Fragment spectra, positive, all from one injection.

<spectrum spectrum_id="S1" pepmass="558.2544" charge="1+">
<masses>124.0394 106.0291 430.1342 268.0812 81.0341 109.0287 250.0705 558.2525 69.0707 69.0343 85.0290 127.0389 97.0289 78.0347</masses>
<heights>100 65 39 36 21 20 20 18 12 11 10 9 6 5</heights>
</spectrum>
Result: Best ion formula, uncertain: C26H40NO12+. CE 27.5.
Annotated peaks: 558.2525 precursor; 430.1342 C18H24NO11+; 268.0812 C12H14NO6+; 250.0705 C12H12NO5+; 127.0389 C6H7O3+; 124.0394 C6H6NO2+; 109.0287 C6H5O2+; 106.0291 C6H4NO+; 97.0289 C5H5O2+; 85.0290 C4H5O2+; 81.0341 C5H5O+; 78.0347 C5H4N+; 69.0707 C5H9+; 69.0343 C4H5O+

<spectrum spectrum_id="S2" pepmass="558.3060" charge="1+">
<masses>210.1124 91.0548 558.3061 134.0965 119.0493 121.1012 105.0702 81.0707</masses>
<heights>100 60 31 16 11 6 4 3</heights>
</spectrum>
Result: Best ion formula, uncertain: C31H44NO8+. CE 27.5.
Annotated peaks: 558.3061 precursor; 210.1124 C11H16NO3+; 134.0965 C9H12N+; 121.1012 C9H13+; 119.0493 C8H7O+; 105.0702 C8H9+; 91.0548 C7H7+

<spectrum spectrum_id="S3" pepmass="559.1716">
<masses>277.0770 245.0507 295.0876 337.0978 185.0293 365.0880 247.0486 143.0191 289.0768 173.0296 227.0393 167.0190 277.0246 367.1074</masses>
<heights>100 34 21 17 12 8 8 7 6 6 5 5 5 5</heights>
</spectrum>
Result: Unassigned. CE 27.5.

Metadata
Organism listed for the study: Taxus wallichiana var. chinensis
MS platform: Q Exactive
Project: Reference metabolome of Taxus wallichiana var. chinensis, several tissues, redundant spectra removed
